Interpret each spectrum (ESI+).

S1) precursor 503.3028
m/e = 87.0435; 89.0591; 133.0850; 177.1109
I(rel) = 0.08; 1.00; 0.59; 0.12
label = C4H7O2+; C4H9O2+ (*CCOCCO); C6H13O3+ (*CCOCCOCCO); C8H17O4+ (*CCOCCOCCOCCO)
Call: Neutral formula C22H46O12 ([M+H]+); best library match undecaethylene glycol, SMILES OCCOCCOCCOCCOCCOCCOCCOCCOCCOCCOCCO. Eluted at 245 s.

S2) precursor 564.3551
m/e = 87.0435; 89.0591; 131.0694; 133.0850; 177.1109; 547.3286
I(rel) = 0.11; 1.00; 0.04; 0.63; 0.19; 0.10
label = C4H7O2+; C4H9O2+ (*CCOCCO); C6H11O3+; C6H13O3+ (*CCOCCOCCO); C8H17O4+ (*CCOCCOCCOCCO); C24H51O13+ (NH3 lost)
Call: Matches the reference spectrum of dodecaethylene glycol. Formula C24H50O13, ion [M+NH4]+, structure OCCOCCOCCOCCOCCOCCOCCOCCOCCOCCOCCOCCO. Eluted at 256 s.

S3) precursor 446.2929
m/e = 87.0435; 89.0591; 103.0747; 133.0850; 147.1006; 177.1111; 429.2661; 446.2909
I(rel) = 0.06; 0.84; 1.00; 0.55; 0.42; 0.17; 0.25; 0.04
label = C4H7O2+; C4H9O2+; C5H11O2+; C6H13O3+; C7H15O3+; C8H17O4+; C19H41O10+ (NH3 lost); precursor
Call: Likely formula C19H40O10 ([M+NH4]+, ion C19H44NO10+). Class: Organooxygen compounds. Estimated probability 0.98. Eluted at 256 s.
Structure candidates for C19H40O10 [M+NH4]+, most likely first: nonaethylene glycol monomethyl ether, COCCOCCOCCOCCOCCOCCOCCOCCOCCO 0.50 | none of these 0.50

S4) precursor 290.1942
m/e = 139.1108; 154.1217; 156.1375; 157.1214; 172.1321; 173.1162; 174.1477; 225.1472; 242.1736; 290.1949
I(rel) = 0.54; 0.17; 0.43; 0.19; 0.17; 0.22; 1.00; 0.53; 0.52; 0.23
label = C9H15O+; C9H16NO+; C9H18NO+; C9H17O2+; C9H18NO2+; C9H17O3+; C9H20NO2+; C13H21O3+ (CH7NO2 lost); C13H24NO3+ (CH4O2 lost); precursor
Call: Ion formula probably C14H28NO5+. Estimated probability 0.70. Eluted at 258 s.

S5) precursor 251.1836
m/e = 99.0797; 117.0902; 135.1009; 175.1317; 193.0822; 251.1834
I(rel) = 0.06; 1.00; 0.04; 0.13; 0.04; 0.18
label = C6H11O+; C6H13O2+; -; C9H19O3+ (C3H8O2 lost); -; precursor
Call: Composition C12H27O5+; not identified further. Estimated probability 1.00. Eluted at 260 s.

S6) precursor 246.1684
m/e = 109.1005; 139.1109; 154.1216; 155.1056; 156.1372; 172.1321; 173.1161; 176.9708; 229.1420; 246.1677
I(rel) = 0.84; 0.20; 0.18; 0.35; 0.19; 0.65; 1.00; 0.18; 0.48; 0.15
label = C8H13+; C9H15O+; C9H16NO+ (C3H8O3 lost); C9H15O2+ (C3H9NO2 lost); C9H18NO+ (C3H6O3 lost); C9H18NO2+ (C3H6O2 lost); C9H17O3+ (C3H7NO lost); -; C12H21O4+ (NH3 lost); precursor
Call: Composition C12H24NO4+; not identified further. Estimated probability 1.00. Eluted at 261 s.

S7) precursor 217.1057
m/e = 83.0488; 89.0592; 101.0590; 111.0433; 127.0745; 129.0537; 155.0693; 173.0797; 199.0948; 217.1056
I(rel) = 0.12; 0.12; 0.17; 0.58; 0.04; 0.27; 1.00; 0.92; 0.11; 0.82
label = C5H7O+; C4H9O2+; C5H9O2+; C6H7O2+; C7H11O2+ (C3H6O3 lost); C6H9O3+ (C4H8O2 lost); C8H11O3+ (C2H6O2 lost); C8H13O4+ (C2H4O lost); C10H15O4+ (H2O lost); precursor
Call: Composition C10H17O5+; not identified further. Estimated probability 0.99. Eluted at 264 s.

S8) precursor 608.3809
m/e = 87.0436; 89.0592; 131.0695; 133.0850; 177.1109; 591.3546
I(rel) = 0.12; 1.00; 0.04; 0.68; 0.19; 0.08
label = C4H7O2+; C4H9O2+; -; C6H13O3+; C8H17O4+; C26H55O14+ (NH3 lost)
Call: Formula C26H54O14, ion [M+NH4]+. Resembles HO-PEG13-OH (OCCOCCOCCOCCOCCOCCOCCOCCOCCOCCOCCOCCOCCO) but not peak for peak; possibly an isomer. Eluted at 266 s.

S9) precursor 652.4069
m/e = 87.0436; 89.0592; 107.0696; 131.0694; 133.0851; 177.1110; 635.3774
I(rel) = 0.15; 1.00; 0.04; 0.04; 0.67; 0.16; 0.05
label = C4H7O2+; C4H9O2+; -; C6H11O3+; C6H13O3+; C8H17O4+; -
Call: Formula C28H58O15, ion [M+NH4]+. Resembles HO-PEG14-OH (OCCOCCOCCOCCOCCOCCOCCOCCOCCOCCOCCOCCOCCOCCO) but not peak for peak; possibly an isomer. Eluted at 275 s.

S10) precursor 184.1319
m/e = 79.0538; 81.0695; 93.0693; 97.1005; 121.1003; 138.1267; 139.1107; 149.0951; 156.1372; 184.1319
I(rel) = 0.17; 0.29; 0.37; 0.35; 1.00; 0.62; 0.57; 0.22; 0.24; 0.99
label = C6H7+; C6H9+; C7H9+ (C3H9NO2 lost); C7H13+ (C3H5NO2 lost); C9H13+ (CH5NO2 lost); C9H16N+ (CH2O2 lost); C9H15O+ (CH3NO lost); C10H13O+ (H2O + NH3 lost); C9H18NO+ (CO lost); precursor
Call: Composition C10H18NO2+; not identified further. Estimated probability 1.00. Eluted at 286 s.

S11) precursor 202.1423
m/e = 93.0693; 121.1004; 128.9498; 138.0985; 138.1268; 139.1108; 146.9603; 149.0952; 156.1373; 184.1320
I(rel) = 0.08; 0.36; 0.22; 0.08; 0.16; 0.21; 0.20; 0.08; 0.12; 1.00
label = C7H9+; C9H13+ (CH7NO3 lost); -; -; C9H16N+ (CH2O2 + H2O lost); C9H15O+ (CH5NO2 lost); -; C10H13O+ (2 H2O + NH3 lost); C9H18NO+ (CH2O2 lost); C10H18NO2+ (H2O lost)
Call: Likely formula C10H19NO3 ([M+H]+, ion C10H20NO3+). Estimated probability 0.96. Eluted at 287 s.
Structure candidates for C10H19NO3 [M+H]+, most likely first: 10-amino-10-oxodecanoic acid, NC(=O)CCCCCCCCC(=O)O 0.46 | none of these 0.54

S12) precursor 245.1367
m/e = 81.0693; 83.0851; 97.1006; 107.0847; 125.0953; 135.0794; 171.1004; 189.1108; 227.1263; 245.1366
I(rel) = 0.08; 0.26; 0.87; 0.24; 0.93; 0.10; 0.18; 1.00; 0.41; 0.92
label = C6H9+; C6H11+; C7H13+; C8H11+; C8H13O+; C9H11O+; C9H15O3+ (C3H6O2 lost); C9H17O4+ (C3H4O lost); -; precursor
Call: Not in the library, but it fragments like Diethyl 2-methyl-3-oxosuccinate (CCOC(=O)C(=O)C(C)C(=O)OCC) offset by +42.0470 = +C3H6. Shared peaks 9, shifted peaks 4. Formula C12H20O5, [M+H]+. The link is tentative. Eluted at 289 s.

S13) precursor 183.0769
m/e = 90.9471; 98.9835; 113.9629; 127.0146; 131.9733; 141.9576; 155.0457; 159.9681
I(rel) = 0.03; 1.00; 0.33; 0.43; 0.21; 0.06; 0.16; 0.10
label = -; H4O4P+ (C6H12 lost); -; C2H8O4P+ (C4H8 lost); -; -; C4H12O4P+ (C2H4 lost); -
Call: [M+H]+ of C6H15O4P: Triethyl phosphate, CCOP(=O)(OCC)OCC. Class: Organic phosphoric acids and derivatives. Estimated probability 0.97. Eluted at 305 s.
Structure candidates for C6H15O4P [M+H]+, most likely first: Triethyl phosphate, CCOP(=O)(OCC)OCC 0.97 | none of these 0.03

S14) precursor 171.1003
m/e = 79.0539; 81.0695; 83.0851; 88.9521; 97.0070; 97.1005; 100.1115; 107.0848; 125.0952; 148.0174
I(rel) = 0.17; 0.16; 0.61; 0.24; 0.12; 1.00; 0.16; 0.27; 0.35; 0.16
label = C6H7+ (C3H8O3 lost); C6H9+ (C3H6O3 lost); C6H11+ (C3H4O3 lost); -; -; C7H13+ (C2H2O3 lost); -; C8H11+ (CH2O2 + H2O lost); C8H13O+ (CH2O2 lost); -
Call: Composition C9H15O3+; not identified further. Estimated probability 1.00. Eluted at 308 s.

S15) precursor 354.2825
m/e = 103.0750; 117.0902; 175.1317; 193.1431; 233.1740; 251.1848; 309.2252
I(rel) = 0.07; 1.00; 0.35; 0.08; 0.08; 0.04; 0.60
label = C5H11O2+; C6H13O2+; C9H19O3+; C9H21O4+; -; -; C15H33O6+ (C2H7N lost)
Call: Likely formula C17H36O6 ([M+NH4]+, ion C17H40NO6+). Estimated probability 0.98. Eluted at 311 s.
Structure candidates for C17H36O6 [M+NH4]+, most likely first: CCOCC(C)OCC(C)OCC(C)OCC(C)OCC(C)O 0.43 | CCOC(C)COC(C)COC(C)COC(C)COC(C)CO 0.11 | CCOCCCOCCCOCCCOCCCOCCCO (in silico) 0.03 | none of these 0.43

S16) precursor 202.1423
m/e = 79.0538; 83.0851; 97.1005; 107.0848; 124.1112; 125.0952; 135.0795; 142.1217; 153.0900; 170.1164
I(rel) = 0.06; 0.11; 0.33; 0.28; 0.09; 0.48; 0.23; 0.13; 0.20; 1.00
label = C6H7+; C6H11+; C7H13+; C8H11+ (C2H9NO3 lost); C8H14N+ (C2H6O3 lost); C8H13O+ (C2H7NO2 lost); C9H11O+ (CH9NO2 lost); C8H16NO+ (C2H4O2 lost); C9H13O2+ (CH7NO lost); C9H16NO2+ (CH4O lost)
Call: Composition C10H20NO3+; not identified further. Estimated probability 1.00. Eluted at 318 s.

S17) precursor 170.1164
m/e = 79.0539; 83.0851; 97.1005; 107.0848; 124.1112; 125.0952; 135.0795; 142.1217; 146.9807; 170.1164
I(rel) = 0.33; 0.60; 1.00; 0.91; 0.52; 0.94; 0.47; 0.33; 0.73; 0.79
label = C6H7+ (C3H9NO2 lost); C6H11+ (C3H5NO2 lost); C7H13+ (C2H3NO2 lost); C8H11+ (CH5NO2 lost); C8H14N+ (CH2O2 lost); C8H13O+ (CH3NO lost); C9H11O+ (H2O + NH3 lost); C8H16NO+ (CO lost); -; precursor
Call: Composition C9H16NO2+; not identified further. Possibly formed in the source. Estimated probability 1.00. May be an in-source fragment of S16. Eluted at 319 s.

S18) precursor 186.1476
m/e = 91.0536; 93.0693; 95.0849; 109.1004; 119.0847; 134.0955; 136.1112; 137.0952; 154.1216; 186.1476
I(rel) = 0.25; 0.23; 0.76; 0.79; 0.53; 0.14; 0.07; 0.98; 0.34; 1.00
label = C7H7+ (C3H13NO2 lost); C7H9+ (C3H11NO2 lost); C7H11+ (C3H9NO2 lost); C8H13+ (C2H7NO2 lost); C9H11+ (CH9NO2 lost); C9H12N+ (CH8O2 lost); C9H14N+ (CH6O2 lost); C9H13O+ (CH7NO lost); C9H16NO+ (CH4O lost); precursor
Call: Composition C10H20NO2+; not identified further. Estimated probability 1.00. Eluted at 329 s.

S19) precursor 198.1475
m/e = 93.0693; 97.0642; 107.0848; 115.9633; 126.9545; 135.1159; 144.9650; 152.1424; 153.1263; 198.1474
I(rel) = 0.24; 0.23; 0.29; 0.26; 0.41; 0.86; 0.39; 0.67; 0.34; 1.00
label = C7H9+; C6H9O+; C8H11+ (C3H9NO2 lost); -; -; C10H15+ (CH5NO2 lost); -; C10H18N+ (CH2O2 lost); C10H17O+ (CH3NO lost); precursor
Call: Composition C11H20NO2+; not identified further. Estimated probability 0.99. Eluted at 335 s.

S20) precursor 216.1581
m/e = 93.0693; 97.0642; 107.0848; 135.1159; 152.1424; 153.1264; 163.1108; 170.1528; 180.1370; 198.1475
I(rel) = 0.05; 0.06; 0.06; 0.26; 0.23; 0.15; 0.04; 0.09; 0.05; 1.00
label = C7H9+; C6H9O+; C8H11+; C10H15+ (CH7NO3 lost); C10H18N+ (CH2O2 + H2O lost); C10H17O+ (CH5NO2 lost); C11H15O+ (2 H2O + NH3 lost); C10H20NO+ (CH2O2 lost); C11H18NO+ (2 H2O lost); C11H20NO2+ (H2O lost)
Call: Likely formula C11H21NO3 ([M+H]+, ion C11H22NO3+). Estimated probability 1.00. Eluted at 335 s.
Structure candidates for C11H21NO3 [M+H]+, most likely first: 11-amino-11-oxoundecanoic acid, NC(=O)CCCCCCCCCC(=O)O (in silico) 0.19 | 11-amino-2-oxoundecanoic acid, NCCCCCCCCCC(=O)C(=O)O 0.03 | none of these 0.78

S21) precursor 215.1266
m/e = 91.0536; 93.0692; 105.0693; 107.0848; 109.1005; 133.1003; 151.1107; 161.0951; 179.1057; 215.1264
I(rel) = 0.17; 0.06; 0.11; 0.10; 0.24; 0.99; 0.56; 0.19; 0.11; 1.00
label = C7H7+; C7H9+; C8H9+; C8H11+; C8H13+; C10H13+ (CH6O4 lost); C10H15O+ (CH2O2 + H2O lost); -; -; precursor
Call: Formula C11H18O4, ion [M+H]+. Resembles 2-Undecenedioic acid (O=C(O)C=CCCCCCCCC(=O)O) but not peak for peak; possibly an isomer. Shorthand FA 11:2;O2. Eluted at 346 s.

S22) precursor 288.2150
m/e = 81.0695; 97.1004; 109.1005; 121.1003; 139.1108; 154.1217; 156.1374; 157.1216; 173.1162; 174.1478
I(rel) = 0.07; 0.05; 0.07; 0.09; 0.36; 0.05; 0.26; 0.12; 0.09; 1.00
label = C6H9+; C7H13+; C8H13+; C9H13+; C9H15O+; C9H16NO+; C9H18NO+; C9H17O2+; C9H17O3+; C9H20NO2+
Call: Composition C15H30NO4+; not identified further. Estimated probability 0.99. Eluted at 364 s.

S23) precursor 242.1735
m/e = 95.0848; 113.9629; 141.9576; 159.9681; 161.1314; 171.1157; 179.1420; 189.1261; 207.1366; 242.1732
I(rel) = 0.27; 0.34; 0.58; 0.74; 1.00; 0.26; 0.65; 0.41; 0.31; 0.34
label = C7H11+; -; -; -; C12H17+ (CH7NO3 lost); C13H15+ (H9NO3 lost); C12H19O+ (CH5NO2 lost); C13H17O+ (2 H2O + NH3 lost); C13H19O2+ (H2O + NH3 lost); precursor
Call: Composition C13H24NO3+; not identified further. Estimated probability 0.99. Eluted at 369 s.

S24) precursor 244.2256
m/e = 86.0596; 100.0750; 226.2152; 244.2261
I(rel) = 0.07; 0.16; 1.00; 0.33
label = C4H8NO+; C5H10NO+; C14H28NO+ (H2O lost); precursor
Call: Likely formula C14H29NO2 ([M+H]+, ion C14H30NO2+). Estimated probability 0.95. Eluted at 374 s.

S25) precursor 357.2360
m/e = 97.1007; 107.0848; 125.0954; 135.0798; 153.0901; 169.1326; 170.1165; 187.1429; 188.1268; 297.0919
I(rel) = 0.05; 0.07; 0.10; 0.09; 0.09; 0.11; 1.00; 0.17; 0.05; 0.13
label = C7H13+; C8H11+; C8H13O+; C9H11O+; C9H13O2+; C9H17N2O+; C9H16NO2+; C9H19N2O2+; C9H18NO3+; -
Call: Likely formula C18H32N2O5 ([M+H]+, ion C18H33N2O5+). Estimated probability 0.93. Eluted at 376 s.
Structure candidates for C18H32N2O5 [M+H]+, most likely first: NC(=O)CCCCCCCC(=O)NC(=O)CCCCCCCC(=O)O (in silico) 0.19 | none of these 0.81

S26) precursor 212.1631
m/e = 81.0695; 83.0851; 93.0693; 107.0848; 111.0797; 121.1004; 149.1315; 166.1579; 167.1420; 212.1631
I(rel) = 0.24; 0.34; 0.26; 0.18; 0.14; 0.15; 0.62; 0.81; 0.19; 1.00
label = C6H9+; C6H11+; C7H9+; C8H11+; C7H11O+; C9H13+ (C3H9NO2 lost); C11H17+ (CH5NO2 lost); C11H20N+ (CH2O2 lost); C11H19O+ (CH3NO lost); precursor
Call: Composition C12H22NO2+; not identified further. Estimated probability 1.00. Eluted at 382 s.

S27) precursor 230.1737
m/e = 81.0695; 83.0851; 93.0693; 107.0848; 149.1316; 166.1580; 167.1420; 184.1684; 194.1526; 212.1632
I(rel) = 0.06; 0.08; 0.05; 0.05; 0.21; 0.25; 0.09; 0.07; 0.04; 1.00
label = C6H9+; C6H11+; C7H9+; C8H11+; C11H17+ (CH7NO3 lost); C11H20N+ (CH2O2 + H2O lost); C11H19O+ (CH5NO2 lost); C11H22NO+ (CH2O2 lost); C12H20NO+ (2 H2O lost); C12H22NO2+ (H2O lost)
Call: Likely formula C12H23NO3 ([M+H]+, ion C12H24NO3+). Estimated probability 0.98. Eluted at 382 s.
Structure candidates for C12H23NO3 [M+H]+, most likely first: 12-amino-12-oxododecanoic acid, NC(=O)CCCCCCCCCCC(=O)O (in silico) 0.21 | none of these 0.79

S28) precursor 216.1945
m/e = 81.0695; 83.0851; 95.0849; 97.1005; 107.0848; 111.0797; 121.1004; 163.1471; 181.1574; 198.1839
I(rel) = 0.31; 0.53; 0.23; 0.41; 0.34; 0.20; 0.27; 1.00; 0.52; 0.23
label = C6H9+; C6H11+; C7H11+; C7H13+; C8H11+; C7H11O+; C9H13+ (C3H13NO2 lost); C12H19+ (2 H2O + NH3 lost); C12H21O+ (H2O + NH3 lost); C12H24NO+ (H2O lost)
Call: Composition C12H26NO2+; not identified further. Estimated probability 1.00. Eluted at 388 s.

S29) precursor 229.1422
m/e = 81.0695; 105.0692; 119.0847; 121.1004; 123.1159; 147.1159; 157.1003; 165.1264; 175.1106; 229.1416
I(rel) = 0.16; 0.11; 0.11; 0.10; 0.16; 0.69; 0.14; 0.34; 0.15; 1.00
label = C6H9+; C8H9+; C9H11+; C9H13+; C9H15+; C11H15+ (CH6O4 lost); C12H13+ (H8O4 lost); C11H17O+ (CH2O2 + H2O lost); C12H15O+ (3 H2O lost); precursor
Call: Level 3: C12H20O4 | [M+H]+ | FA 12:2;O2 or isomer. Eluted at 403 s.

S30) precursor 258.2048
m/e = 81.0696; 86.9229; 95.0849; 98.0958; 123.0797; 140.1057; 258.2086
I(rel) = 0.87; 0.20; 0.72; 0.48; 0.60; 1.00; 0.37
label = C6H9+; -; C7H11+; C6H12N+; C8H11O+; C8H14NO+; -
Call: Composition C14H28NO3+; not identified further. Estimated probability 0.96. Eluted at 413 s.
Structure candidates for C14H27NO3 [M+H]+, most likely first: N-Lauroylglycine, CCCCCCCCCCCC(=O)NCC(=O)O 0.08 | CCC1(CC)CC(C(=O)OC)C(CC)(CC)N1O 0.06 | O=C(O)CC(CCCCO)CNC1CCCCC1 (in silico) 0.03 | none of these 0.83

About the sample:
Instrument: Q Exactive
Run details: run type: blank
Study: Non-targted MS/MS of Seaspray Aerosols amd DOM from BEAST 2018 experiment
Tags: DOM, Seaspray, Aerosol
